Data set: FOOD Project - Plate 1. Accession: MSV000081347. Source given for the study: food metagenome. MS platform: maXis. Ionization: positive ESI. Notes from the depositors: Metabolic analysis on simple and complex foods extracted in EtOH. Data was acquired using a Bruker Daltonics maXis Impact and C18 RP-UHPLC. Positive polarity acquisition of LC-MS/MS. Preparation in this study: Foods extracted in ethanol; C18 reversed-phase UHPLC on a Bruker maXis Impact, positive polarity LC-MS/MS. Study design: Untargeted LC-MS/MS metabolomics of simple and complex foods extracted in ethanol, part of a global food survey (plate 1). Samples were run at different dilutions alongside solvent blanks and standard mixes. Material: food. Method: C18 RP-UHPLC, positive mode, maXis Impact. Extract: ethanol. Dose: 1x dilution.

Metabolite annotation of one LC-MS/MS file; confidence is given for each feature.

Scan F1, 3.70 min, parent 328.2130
108.0809;0.414 C7H10N+, 109.0857;0.032, 147.1175;0.065 C11H15+, 154.0871;0.031, 164.1442;1.000 C11H18N+, 165.1471;0.096, 174.0775;0.048 C7H12NO4+, 210.1513;0.031, 248.1665;0.020, 254.1399;0.568 C13H20NO4+, 255.1425;0.060, 262.1812;0.100 C16H24NO2+, 263.1883;0.026, 264.1949;0.032, 266.1747;0.090 C15H24NO3+, 284.1857;0.045 C15H26NO4+, 310.2030;0.630 C17H28NO4+, 311.2057;0.097, 312.2166;0.063, 328.2134;0.187 precursor
Annotation?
Ion formula probably C17H30NO5+. Estimated probability 0.71.

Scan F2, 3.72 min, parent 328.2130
93.0695;0.044 C7H9+, 101.0604;0.041 C5H9O2+, 105.0707;0.041 C8H9+, 108.0813;0.347 C7H10N+, 109.0839;0.030, 135.1177;0.033, 147.1175;0.230 C11H15+, 154.0860;0.028, 155.1432;0.035, 164.1444;1.000 C11H18N+, 165.1472;0.115, 174.0768;0.132 C7H12NO4+, 196.1699;0.110 C12H22NO+, 231.1628;0.026, 240.1225;0.056 C12H18NO4+, 248.1650;0.038, 254.1397;0.440 C13H20NO4+, 255.1430;0.047, 262.1813;0.106 C16H24NO2+, 263.1844;0.028, 264.1956;0.031, 266.1764;0.094 C15H24NO3+, 284.1865;0.048 C15H26NO4+, 296.1860;0.083 C16H26NO4+, 310.2024;0.470 C17H28NO4+, 311.2058;0.071, 312.2171;0.150, 328.2130;0.157 precursor
Which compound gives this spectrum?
Ion formula probably C17H30NO5+. Estimated probability 0.71.

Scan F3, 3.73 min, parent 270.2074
88.0398;0.042 C3H6NO2+, 108.0812;0.324 C7H10N+, 109.0846;0.023, 147.1175;0.071 C11H15+, 164.1441;0.565 C11H18N+, 165.1476;0.058, 168.1026;1.000 C9H14NO2+, 169.1055;0.084, 224.1654;0.737 C13H22NO2+, 225.1685;0.084, 270.2074;0.094 precursor
Which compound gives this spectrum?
Ion C15H28NO3+, likely [M+H]+ of C15H27NO3; structure open. Class: Carboxylic acids and derivatives. Estimated probability 0.94.

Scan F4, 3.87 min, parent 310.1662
81.0711;0.089 C6H9+, 93.0694;0.085 C7H9+, 95.0861;0.085 C7H11+, 107.0856;0.086 C8H11+, 128.0348;0.058 C5H6NO3+, 135.1171;0.562 C10H15+, 136.1196;0.060, 137.1330;0.256 C10H17+, 138.0917;0.047 C8H12NO+, 140.0345;0.103 C6H6NO3+, 147.1178;0.080 C11H15+, 156.0297;0.154 C6H6NO4+, 156.1021;0.132 C8H14NO2+, 158.0457;0.121 C6H8NO4+, 164.1441;0.048 C11H18N+, 170.0445;0.079 C7H8NO4+, 174.0404;0.239 C6H8NO5+, 176.0566;0.064 C6H10NO5+, 188.0556;0.098 C7H10NO5+, 192.1019;0.068 C11H14NO2+, 206.1550;0.111 C13H20NO+, 248.1654;1.000 C15H22NO2+, 249.1676;0.099, 250.1801;0.063, 266.1760;0.276 C15H24NO3+, 292.1551;0.091 C16H22NO4+, 294.1709;0.077, 310.1660;0.231 precursor
What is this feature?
Ion formula probably C16H24NO5+. Estimated probability 0.89.

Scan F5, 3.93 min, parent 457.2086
107.0857;0.139 C8H11+, 109.0283;0.068 C6H5O2+, 109.0651;0.506 C7H9O+, 109.1018;0.174 C8H13+, 121.1026;0.100 C9H13+, 123.0804;0.097 C8H11O+, 127.0391;0.156 C6H7O3+, 131.0867;0.100 C10H11+, 133.1016;0.485 C10H13+, 135.0810;0.487 C9H11O+, 137.0963;0.385 C9H13O+, 138.0544;0.115, 147.0447;0.308 C9H7O2+, 147.1167;0.064 C11H15+, 149.0970;0.090 C10H13O+, 149.1343;0.177 C11H17+, 151.1124;0.253 C10H15O+, 153.0907;0.068 C9H13O2+, 159.0294;0.079 C6H7O5+, 161.0608;0.075 C10H9O2+, 163.1497;0.074 C12H19+, 173.1330;0.294 C13H17+, 175.0769;0.081 C11H11O2+, 191.1441;1.000 C13H19O+, 192.1474;0.174, 209.1544;0.284 C13H21O2+, 210.1549;0.069, 215.1060;0.071
What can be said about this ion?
Ion formula C22H33O10+; adduct and structure open. Estimated probability 0.99.

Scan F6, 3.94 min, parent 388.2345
69.0704;0.043 C5H9+, 109.1018;0.118 C8H13+, 127.1127;0.107 C8H15O+, 135.1172;0.140 C10H15+, 155.1439;0.987 C10H19O+, 156.1473;0.096, 164.1440;0.039, 168.1028;0.038, 192.1399;0.043 C12H18NO+, 216.0884;0.038, 222.1500;0.055 C13H20NO2+, 224.1654;0.090 C13H22NO2+, 238.1819;0.070 C14H24NO2+, 264.1601;0.146, 266.1755;0.075 C15H24NO3+, 268.1191;0.089, 268.1914;0.098 C15H26NO3+, 270.2057;0.048 C15H28NO3+, 282.1716;0.096 C15H24NO4+, 298.2017;0.062 C16H28NO4+, 324.1823;0.486 C17H26NO5+, 325.1848;0.088, 328.2134;0.138 C17H30NO5+, 342.1922;0.482 C17H28NO6+, 343.1959;0.095, 370.2242;0.201 C19H32NO6+, 371.2274;0.047, 388.2341;1.000 precursor
Annotation?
C19H34NO7+ fits the precursor and fragments; [M+H]+ of C19H33NO7. Structure not assigned.

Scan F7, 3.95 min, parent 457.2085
107.0861;0.133 C8H11+, 109.0657;0.041 C7H9O+, 109.1016;0.030, 119.0862;0.020, 121.1021;0.084 C9H13+, 122.0728;0.033, 127.0392;0.045 C6H7O3+, 131.0858;0.025, 133.1017;1.000 C10H13+, 134.1059;0.132, 135.0810;0.182 C9H11O+, 135.1173;0.021, 136.0852;0.026, 137.0967;0.976 C9H13O+, 138.1001;0.101, 147.0452;0.075 C9H7O2+, 147.1173;0.041 C11H15+, 149.0975;0.033, 149.1335;0.233 C11H17+, 150.1369;0.025, 163.1493;0.044 C12H19+, 173.1338;0.107 C13H17+, 191.1442;0.585 C13H19O+, 192.1471;0.090, 209.1541;0.034
What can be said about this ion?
Ion formula C22H33O10+; adduct and structure open. Class: Fatty Acyls. Estimated probability 0.98.

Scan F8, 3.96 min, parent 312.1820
81.0705;0.237 C6H9+, 95.0860;0.282 C7H11+, 109.1018;0.035, 110.0243;0.036, 112.0398;0.035, 114.0192;0.060 C4H4NO3+, 128.0347;0.130 C5H6NO3+, 137.1332;1.000 C10H17+, 138.1365;0.090, 140.0349;0.245 C6H6NO3+, 156.0304;0.053 C6H6NO4+, 158.0457;0.278 C6H8NO4+, 164.1446;0.047 C11H18N+, 170.0457;0.032, 174.0408;0.043 C6H8NO5+, 176.0563;0.188 C6H10NO5+, 188.0568;0.113 C7H10NO5+, 220.1345;0.029, 224.1655;0.101 C13H22NO2+, 238.1451;0.090 C13H20NO3+, 248.1657;0.026, 250.1816;0.134 C15H24NO2+, 252.1606;0.053 C14H22NO3+, 256.1194;0.037, 266.1767;0.062 C15H24NO3+, 284.1871;0.087 C15H26NO4+, 294.1715;0.051 C16H24NO4+, 312.1822;0.952 precursor
What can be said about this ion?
Ion formula C16H26NO5+; adduct and structure open. Estimated probability 1.00.

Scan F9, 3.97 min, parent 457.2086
105.0695;0.029, 107.0860;0.103 C8H11+, 109.0649;0.023, 109.1022;0.036, 121.1020;0.082 C9H13+, 122.0727;0.027, 127.0400;0.049 C6H7O3+, 131.0843;0.027, 133.1016;1.000 C10H13+, 134.1060;0.108, 135.0814;0.145 C9H11O+, 135.1158;0.032, 136.0859;0.021, 137.0968;0.950 C9H13O+, 138.1003;0.101, 144.1047;0.022, 147.0450;0.129 C9H7O2+, 147.1181;0.044 C11H15+, 149.0967;0.032, 149.1327;0.164 C11H17+, 150.1360;0.035, 153.0933;0.026, 163.1495;0.045 C12H19+, 173.1337;0.119 C13H17+, 191.1440;0.477 C13H19O+, 192.1474;0.084, 209.1550;0.038, 210.1510;0.042
Identity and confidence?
Ion formula C22H33O10+; adduct and structure open. Class: Fatty Acyls. Estimated probability 0.98.

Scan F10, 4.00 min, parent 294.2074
84.0455;0.061 C4H6NO+, 93.0698;0.079 C7H9+, 95.0837;0.071, 107.0850;0.081 C8H11+, 119.0861;0.075 C9H11+, 121.1026;0.071 C9H13+, 123.1168;0.043 C9H15+, 124.0760;0.055 C7H10NO+, 135.1176;0.218 C10H15+, 140.1102;0.058, 145.1029;0.044 C11H13+, 162.0905;0.051, 162.1300;0.070, 166.1596;0.288 C11H20N+, 175.1012;0.070, 178.1236;0.076 C11H16NO+, 192.1027;0.043 C11H14NO2+, 193.0509;0.212, 202.1200;0.067, 202.1584;0.154, 204.1392;0.063 C13H18NO+, 215.1364;0.051, 220.1696;0.068 C14H22NO+, 230.1552;0.957 C15H20NO+, 231.1586;0.097, 248.1656;0.144 C15H22NO2+, 276.1992;0.114, 294.2076;1.000 precursor
Identity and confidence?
Ion formula C17H28NO3+; adduct and structure open. Estimated probability 0.99.

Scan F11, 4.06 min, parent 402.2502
77.0395;0.030, 95.0488;0.034, 105.0340;1.000 C7H5O+, 106.0374;0.068, 135.1171;0.065 C10H15+, 152.0711;0.025, 155.1438;0.061 C10H19O+, 162.1287;0.041 C11H16N+, 164.1443;0.032, 180.1029;0.089 C10H14NO2+, 208.1357;0.033, 236.1653;0.386 C14H22NO2+, 237.1697;0.063, 264.1595;0.024, 266.1767;0.021, 282.1346;0.022, 282.1715;0.086 C15H24NO4+, 298.1323;0.025, 300.1458;0.065 C14H22NO6+, 338.1963;0.134 C18H28NO5+, 354.1925;0.059 C18H28NO6+, 356.2083;0.399 C18H30NO6+, 357.2094;0.060, 402.2500;0.275 precursor
Annotation?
Ion C20H36NO7+; neutral C20H35NO7, RDBE 4; structure open.

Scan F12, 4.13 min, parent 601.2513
85.0284;0.063 C4H5O2+, 97.0287;0.062 C5H5O2+, 99.0452;0.044 C5H7O2+, 103.0394;0.075 C4H7O3+, 109.0289;0.081 C6H5O2+, 121.1005;0.054, 127.0395;0.453 C6H7O3+, 133.1017;0.041 C10H13+, 137.0967;0.196 C9H13O+, 139.0396;0.037, 145.0508;0.153 C6H9O4+, 149.0976;0.039, 149.1338;0.087 C11H17+, 151.1123;0.142 C10H15O+, 159.0291;0.038, 165.1276;0.217 C11H17O+, 187.0603;0.092 C8H11O5+, 191.1433;0.152 C13H19O+, 193.1596;0.059 C13H21O+, 207.0649;0.046 C11H11O4+, 209.1545;1.000 C13H21O2+, 210.1577;0.164, 213.0394;0.052 C9H9O6+, 231.0502;0.137 C9H11O7+, 233.0444;0.053 C12H9O5+, 261.1494;0.049 C16H21O3+, 273.0627;0.039, 291.0729;0.053 C11H15O9+
What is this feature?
Ion formula C28H41O14+; adduct and structure open. Estimated probability 0.99.

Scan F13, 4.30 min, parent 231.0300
89.0392;0.180, 91.0543;0.057, 106.0429;0.102, 109.0286;0.102, 130.0736;0.065, 131.0509;0.053, 132.0195;0.189, 134.0356;0.058, 143.0126;0.225, 145.0271;0.275, 147.0450;0.154 C9H7O2+, 157.1034;0.057, 160.0168;0.628, 161.0263;0.086, 162.0303;0.151, 172.0228;0.065, 173.0245;0.135, 175.0404;1.000 C10H7O3+, 176.0426;0.082, 188.0109;0.728, 190.0266;0.098, 201.0546;0.062, 203.0343;0.431 C11H7O4+, 204.0390;0.053, 213.1252;0.055, 218.0219;0.855 C11H6O5+•, 219.0267;0.062, 231.0269;0.111
Identity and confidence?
Ion formula C12H7O5+; adduct and structure open. Estimated probability 0.95.

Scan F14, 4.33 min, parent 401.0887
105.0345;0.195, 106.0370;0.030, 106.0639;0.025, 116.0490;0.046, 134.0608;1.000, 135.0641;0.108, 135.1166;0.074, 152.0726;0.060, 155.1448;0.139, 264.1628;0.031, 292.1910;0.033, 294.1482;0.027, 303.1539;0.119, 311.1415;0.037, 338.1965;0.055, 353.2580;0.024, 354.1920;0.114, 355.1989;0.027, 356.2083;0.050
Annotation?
Not annotated.

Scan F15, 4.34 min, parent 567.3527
70.0659;0.051 C4H8N+, 86.0971;0.038, 157.0983;0.076 C7H13N2O2+, 167.0825;0.046 C8H11N2O2+, 185.0932;0.143 C8H13N2O3+, 224.1044;0.267 C10H14N3O3+, 230.1512;0.039, 242.1150;0.756 C10H16N3O4+, 243.1178;0.099, 258.1461;0.120 C11H20N3O4+, 259.1438;0.046, 270.1827;0.059 C13H24N3O3+, 327.2046;0.759 C15H27N4O4+, 328.2074;0.136, 337.1886;0.046 C16H25N4O4+, 355.1995;1.000 C16H27N4O5+, 356.2025;0.205, 357.2126;0.076, 426.2732;0.232 C20H36N5O5+, 427.2764;0.059, 436.2578;0.046 C21H34N5O5+, 440.2889;0.099 C21H38N5O5+, 454.2684;0.578 C21H36N5O6+, 455.2714;0.147, 468.2842;0.099 C22H38N5O6+, 539.3578;0.224 C26H47N6O6+, 540.3605;0.067, 567.3529;0.344 precursor
Annotation?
Ion C27H47N6O7+, likely [M+H]+ of C27H46N6O7; structure open. Estimated probability 1.00.
Structure candidates for C27H46N6O7 [M+H]+, most likely first: 9% Cyclo(glycylleucylvalylleucylprolylseryl), CC(C)CC1N=C(O)C(C(C)C)N=C(O)C(CC(C)C)N=C(O)CN=C(O)C(CO)N=C(O)C2CCCN2C1=O; 6% CCC(C)C1NC(=O)CNC(=O)C(CO)NC(=O)C2CCCN2C(=O)C(C(C)CC)NC(=O)C(C(C)C)NC1=O (in silico); 85% other

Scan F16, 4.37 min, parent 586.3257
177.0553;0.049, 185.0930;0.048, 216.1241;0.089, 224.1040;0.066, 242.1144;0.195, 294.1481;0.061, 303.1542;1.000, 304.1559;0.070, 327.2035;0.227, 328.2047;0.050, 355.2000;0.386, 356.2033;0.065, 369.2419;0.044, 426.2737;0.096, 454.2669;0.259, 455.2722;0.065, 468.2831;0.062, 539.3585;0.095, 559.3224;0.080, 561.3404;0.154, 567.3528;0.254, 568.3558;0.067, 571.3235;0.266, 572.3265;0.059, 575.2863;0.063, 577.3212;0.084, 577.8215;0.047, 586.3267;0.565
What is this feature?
Not annotated.

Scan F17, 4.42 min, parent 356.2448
101.0601;0.023, 108.0811;0.304 C7H10N+, 109.0844;0.024, 135.1175;0.031, 147.1172;0.061 C11H15+, 154.0874;0.021, 164.1441;1.000 C11H18N+, 165.1473;0.099, 174.0769;0.054 C7H12NO4+, 210.1499;0.043 C12H20NO2+, 210.1863;0.126 C13H24NO+, 254.1399;0.542 C13H20NO4+, 255.1425;0.066, 310.2026;0.841 C17H28NO4+, 311.2050;0.103, 356.2447;0.218 precursor
Which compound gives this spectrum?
Ion C19H34NO5+, likely [M+H]+ of C19H33NO5; structure open. Estimated probability 0.94.

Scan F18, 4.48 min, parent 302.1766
96.0813;0.028 C6H10N+, 116.9881;0.020, 117.0700;0.078 C9H9+, 119.0848;0.043, 131.0863;0.024 C10H11+, 143.0855;0.027 C11H11+, 155.0879;0.045, 157.0997;0.023, 169.1037;0.020, 173.0611;0.083 C11H9O2+, 197.1344;0.049 C15H17+, 207.1185;0.021 C16H15+, 216.0581;0.023, 216.1029;1.000 C13H14NO2+, 217.1041;0.083, 225.1285;0.036 C16H17O+, 253.1251;0.036 C17H17O2+, 256.1693;0.021, 270.1501;0.445 C17H20NO2+, 271.1521;0.060, 272.1611;0.026, 302.1756;0.314 precursor
What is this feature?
Neutral formula C18H23NO3 ([M+H]+); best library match Spirotetramat BYI08330-enol, SMILES COC1CCC2(CC1)NC(=O)C(c1cc(C)ccc1C)=C2O.

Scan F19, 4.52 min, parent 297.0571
69.0456;0.060, 81.0457;0.053 C4H5N2+ from *Cn1ccnc1, 109.0766;0.138 C6H9N2+, 141.0707;0.051 C11H9+, 150.0240;0.024, 158.9774;1.000 C7H5Cl2+, 159.9807;0.064, 160.9745;0.521, 161.9777;0.021, 164.0395;0.030, 172.9931;0.176 C8H7Cl2+, 174.9900;0.092, 176.0398;0.222 C11H9Cl+•, 178.0370;0.044, 184.9927;0.030 C9H7Cl2+, 186.9731;0.028 C8H5Cl2O+, 199.0090;0.022 C10H9Cl2+, 200.9882;0.131 C9H7Cl2O+, 202.9852;0.070, 211.0085;0.020 C11H9Cl2+, 255.0101;0.203 C11H9Cl2N2O+, 256.0132;0.023, 257.0070;0.112, 297.0573;0.283 precursor
What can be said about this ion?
[M+H]+, C14H14Cl2N2O, C=CCOC(Cn1ccnc1)c1ccc(Cl)cc1Cl, imazalil [level 2]. Compound class: Benzene and substituted derivatives.

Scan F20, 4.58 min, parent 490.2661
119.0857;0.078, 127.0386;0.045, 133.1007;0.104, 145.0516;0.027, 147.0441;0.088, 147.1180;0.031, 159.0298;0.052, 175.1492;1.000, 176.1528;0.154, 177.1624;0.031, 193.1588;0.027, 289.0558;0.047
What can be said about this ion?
Not annotated.

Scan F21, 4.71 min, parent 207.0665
91.0548;0.124 C7H7+, 105.0444;0.038, 106.0419;0.039, 118.0420;0.057, 119.0496;0.046 C8H7O+, 121.0291;0.060 C7H5O2+, 121.0655;0.342 C8H9O+, 133.0291;0.051 C8H5O2+, 133.0654;0.061 C9H9O+, 134.0368;0.066, 135.0448;0.102 C8H7O2+, 136.0522;0.044, 146.0370;0.072, 147.0444;0.040 C9H7O2+, 148.0528;0.170 C9H8O2+•, 149.0244;0.519 C8H5O3+, 150.0276;0.038, 151.0764;0.283 C9H11O2+, 162.0323;0.120 C9H6O3+•, 163.0400;0.389 C9H7O3+, 163.0766;0.181 C10H11O2+, 164.0477;0.689 C9H8O3+•, 165.0511;0.049, 179.0712;0.044 C10H11O3+, 191.0351;0.120 C10H7O4+, 192.0429;0.916 C10H8O4+•, 193.0464;0.072, 207.0665;1.000 precursor
What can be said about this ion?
C11H10O4, seen as [M+H]+. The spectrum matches Citropten, COc1cc(OC)c2ccc(=O)oc2c1 (MSI level 2).

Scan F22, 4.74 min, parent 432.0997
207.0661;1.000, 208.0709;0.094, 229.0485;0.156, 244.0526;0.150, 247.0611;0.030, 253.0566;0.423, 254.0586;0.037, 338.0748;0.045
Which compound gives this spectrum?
No annotation.
